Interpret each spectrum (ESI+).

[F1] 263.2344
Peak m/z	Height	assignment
81.0697	10.0	C6H9+ (loss of C12H22O)
95.0848	5.1	C7H11+ (loss of C11H20O)
109.0996	4.9	C8H13+ (loss of C10H18O)
123.1133	4.8
135.1149	5.5	C10H15+ (loss of C8H16O)
149.1294	4.8
161.1315	3.6	C12H17+ (loss of C6H14O)
245.2232	20.0	C18H29+ (loss of H2O)
246.2274	3.8
263.2349	100.0	C18H31O+ precursor
Result: Composition C18H31O+; not identified further. Likely class: Fatty Acyls. Estimated probability 1.00. RT 548 s.

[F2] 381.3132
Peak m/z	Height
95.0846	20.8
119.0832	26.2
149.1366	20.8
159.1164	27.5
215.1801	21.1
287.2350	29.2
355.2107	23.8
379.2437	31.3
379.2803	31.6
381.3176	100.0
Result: No confident match or formula. RT 531 s.

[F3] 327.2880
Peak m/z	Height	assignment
83.0846	32.3	C6H11+
95.0842	37.7	C7H11+
97.1004	62.5	C7H13+
163.1421	25.2
245.2218	50.6	C18H29+ (loss of C2H10O3)
263.2347	100.0	C18H31O+ (loss of C2H8O2)
264.2324	23.8
281.2414	66.7
282.2516	30.3
327.2883	30.7	C20H39O3+ precursor
Result: Composition C20H39O3+; not identified further. Likely class: Fatty Acyls. Estimated probability 0.94. RT 574 s.

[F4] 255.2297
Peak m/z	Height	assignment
85.1006	25.2	C6H13+ (loss of C10H18O2)
111.0781	24.2	C7H11O+ (loss of C9H20O)
135.1142	23.8	C10H15+ (loss of C6H16O2)
139.1087	27.7
153.1253	22.8	C10H17O+ (loss of C6H14O)
171.1344	21.0
219.2085	81.3	C16H27+ (loss of 2 H2O)
220.2147	23.3
237.2175	100.0	C16H29O+ (loss of H2O)
255.2331	48.2
Result: Composition C16H31O2+; not identified further. Estimated probability 1.00. RT 571 s.

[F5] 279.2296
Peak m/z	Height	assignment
81.0687	15.1	C6H9+ (loss of C12H22O2)
95.0849	21.9	C7H11+ (loss of C11H20O2)
96.0882	4.8
109.1010	14.6	C8H13+ (loss of C10H18O2)
123.1152	28.4	C9H15+ (loss of C9H16O2)
137.1288	14.6
151.1482	6.5	C11H19+ (loss of C7H12O2)
191.1350	4.7
209.1556	4.6
279.2288	100.0	C18H31O2+ precursor
Result: Composition C18H31O2+; not identified further. Likely class: Fatty Acyls. May be an in-source fragment. Estimated probability 1.00. RT 553 s.

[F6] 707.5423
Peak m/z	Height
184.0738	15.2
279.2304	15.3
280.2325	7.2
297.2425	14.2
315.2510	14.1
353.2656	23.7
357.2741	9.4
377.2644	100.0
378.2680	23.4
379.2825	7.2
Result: Unassigned. RT 575 s.

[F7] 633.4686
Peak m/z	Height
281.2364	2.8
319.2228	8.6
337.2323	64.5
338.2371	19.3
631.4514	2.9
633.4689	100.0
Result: Composition C36H66NaO7+; not identified further. Estimated probability 0.90. RT 561 s.

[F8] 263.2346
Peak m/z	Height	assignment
81.0703	11.0	C6H9+ (loss of C12H22O)
95.0841	7.0	C7H11+ (loss of C11H20O)
105.0684	4.6	C8H9+ (loss of C10H22O)
107.0832	4.4	C8H11+ (loss of C10H20O)
109.1013	8.3	C8H13+ (loss of C10H18O)
123.1149	7.4	C9H15+ (loss of C9H16O)
133.0997	4.8	C10H13+ (loss of C8H18O)
151.1465	5.2	C11H19+ (loss of C7H12O)
245.2235	27.7	C18H29+ (loss of H2O)
263.2350	100.0	C18H31O+ precursor
Result: Composition C18H31O+; not identified further. Likely class: Fatty Acyls. May be an in-source fragment. Estimated probability 1.00. RT 540 s.

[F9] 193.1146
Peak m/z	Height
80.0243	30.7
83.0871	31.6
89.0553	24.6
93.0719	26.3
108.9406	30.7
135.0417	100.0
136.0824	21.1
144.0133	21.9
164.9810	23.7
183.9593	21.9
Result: No annotation. RT 525 s.

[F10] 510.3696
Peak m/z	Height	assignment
142.0243	100.0	C2H9NO4P+
147.1158	10.5	C11H15+
161.1317	8.5	C12H17+
341.3032	24.6
369.3505	42.3	C27H45+ (loss of C2H8NO4P)
370.3551	12.5
510.3700	5.5	C29H53NO4P+ precursor
Result: [M+H]+ of C29H52NO4P; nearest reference CC(C)CCCC(C)C1CCC2C3CC=C4CC(OP(=O)(O)OCCN)CCC4(C)C3CCC12C, or a close isomer. RT 555 s.

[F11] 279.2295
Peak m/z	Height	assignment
81.0529	4.0
81.0696	20.1	C6H9+ (loss of C12H22O2)
95.0855	20.3	C7H11+ (loss of C11H20O2)
109.0996	19.4	C8H13+ (loss of C10H18O2)
123.1153	26.6	C9H15+ (loss of C9H16O2)
124.1219	3.8
137.1284	11.4
161.1257	3.9
209.1598	3.7
279.2294	100.0	C18H31O2+ precursor
Result: Composition C18H31O2+; not identified further. Likely class: Fatty Acyls. May be an in-source fragment. Estimated probability 1.00. RT 554 s.

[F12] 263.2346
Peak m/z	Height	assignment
81.0694	36.3	C6H9+ (loss of C12H22O)
93.0686	5.3	C7H9+ (loss of C11H22O)
95.0853	20.4	C7H11+ (loss of C11H20O)
109.1003	11.9	C8H13+ (loss of C10H18O)
137.1317	7.2	C10H17+ (loss of C8H14O)
161.1298	5.4	C12H17+ (loss of C6H14O)
163.1479	7.6	C12H19+ (loss of C6H12O)
165.1621	5.1	C12H21+ (loss of C6H10O)
245.2235	19.9	C18H29+ (loss of H2O)
263.2338	100.0	C18H31O+ precursor
Result: Composition C18H31O+; not identified further. May be an in-source fragment. Estimated probability 0.98. RT 540 s.

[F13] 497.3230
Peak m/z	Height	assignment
98.9830	18.8	H4O4P+
155.0081	100.0	C3H8O5P+
173.0184	28.9	C3H10O6P+
229.0447	49.7	C6H14O7P+
325.3082	5.0	C21H41O2+ (loss of C3H9O6P)
423.2886	11.4
453.3345	5.8
478.3618	5.7
497.3235	62.1	C24H50O8P+ precursor
Result: Lipid LPG O-18:1 (C24H49O8P, [M+H]+); chains and positions are not fixed. Estimated probability 0.90. RT 571 s.

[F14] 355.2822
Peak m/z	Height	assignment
81.0692	14.2	C6H9+
95.0847	13.3	C7H11+
109.0997	14.6	C8H13+
123.1156	13.3	C9H15+
245.2243	47.1	C18H29+ (loss of C3H10O4)
263.2342	100.0	C18H31O+ (loss of C3H8O3)
264.2387	17.7
337.2718	47.9	C21H37O3+ (loss of H2O)
338.2738	12.6
355.2818	14.4	C21H39O4+ precursor
Result: C21H38O4, seen as [M+H]+: MG 18:2. (monoacylglycerol). RT 540 s.

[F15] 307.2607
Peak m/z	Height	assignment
81.0684	52.5	C6H9+
83.0839	14.0	C6H11+
95.0854	73.6	C7H11+
109.1003	41.2	C8H13+ (loss of C12H22O2)
121.0965	15.1
173.1304	14.0
191.1394	15.4	C13H19O+ (loss of C7H16O)
237.1833	26.9	C15H25O2+ (loss of C5H10)
261.2209	28.0	C18H29O+ (loss of C2H6O)
307.2603	100.0	C20H35O2+ precursor
Result: Composition C20H35O2+; not identified further. Estimated probability 0.99. RT 562 s.

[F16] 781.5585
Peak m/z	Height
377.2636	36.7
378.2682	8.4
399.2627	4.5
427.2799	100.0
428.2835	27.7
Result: Unassigned. RT 554 s.

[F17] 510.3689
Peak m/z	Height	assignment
142.0241	100.0	C2H9NO4P+
147.1146	7.3	C11H15+
149.1296	4.8	C11H17+
161.1296	6.8	C12H17+
341.3025	26.0
342.3102	4.1
369.3501	43.5	C27H45+ (loss of C2H8NO4P)
370.3523	11.3
Result: Level 3: C29H52NO4P | [M+H]+ | C12=CCC3C(CCC4(C)C(C(C)CCCC(C)C)CCC34)C1(C)CCC(OP(=O)(O)OCCN)C2 or isomer. RT 554 s.

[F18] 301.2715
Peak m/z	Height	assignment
97.0639	29.2	C6H9O+
121.0970	22.6
125.0960	25.1	C8H13O+ (loss of C10H24O2)
129.0887	24.7	C7H13O2+ (loss of C11H24O)
167.1455	25.5
219.2075	100.0	C16H27+ (loss of C2H10O3)
237.2172	75.3	C16H29O+ (loss of C2H8O2)
255.2318	59.3	C16H31O2+ (loss of C2H6O)
256.2333	25.9
283.2608	71.6	C18H35O2+ (loss of H2O)
Result: Composition C18H37O3+; not identified further. Estimated probability 0.91. RT 558 s.
Possible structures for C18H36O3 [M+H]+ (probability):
7-hydroxyoctadecanoic acid, CCCCCCCCCCCC(O)CCCCCC(=O)O 0.06
methyl (7R)-7-methoxyhexadecanoate, CCCCCCCCCC(CCCCCC(=O)OC)OC 0.04
methyl 9-methoxyhexadecanoate, CCCCCCCC(CCCCCCCC(=O)OC)OC 0.03
methyl (6R)-6-methoxyhexadecanoate, CCCCCCCCCCC(CCCCC(=O)OC)OC 0.03
none of these 0.84

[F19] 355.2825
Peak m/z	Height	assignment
81.0695	16.1	C6H9+
95.0849	15.9	C7H11+
109.0994	11.3	C8H13+
123.1150	11.6	C9H15+
245.2236	49.0	C18H29+ (loss of C3H10O4)
263.2344	100.0	C18H31O+ (loss of C3H8O3)
264.2368	17.9
337.2714	48.9	C21H37O3+ (loss of H2O)
338.2758	14.8
355.2816	13.5	C21H39O4+ precursor
Result: Lipid MG 18:2 (C21H38O4, [M+H]+), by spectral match. Class: monoacylglycerol. RT 539 s.

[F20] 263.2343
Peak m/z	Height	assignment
81.0698	6.8	C6H9+ (loss of C12H22O)
83.0860	5.5	C6H11+ (loss of C12H20O)
95.0843	10.9	C7H11+ (loss of C11H20O)
109.0998	8.7	C8H13+ (loss of C10H18O)
123.1150	10.8	C9H15+ (loss of C9H16O)
133.1004	6.9	C10H13+ (loss of C8H18O)
165.1627	4.5	C12H21+ (loss of C6H10O)
245.2233	22.5	C18H29+ (loss of H2O)
246.2309	5.4
263.2345	100.0	C18H31O+ precursor
Result: Composition C18H31O+; not identified further. Likely class: Fatty Acyls. Estimated probability 1.00. RT 550 s.

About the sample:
Sample origin: Mus musculus
Mass spectrometer: maXis
Preparation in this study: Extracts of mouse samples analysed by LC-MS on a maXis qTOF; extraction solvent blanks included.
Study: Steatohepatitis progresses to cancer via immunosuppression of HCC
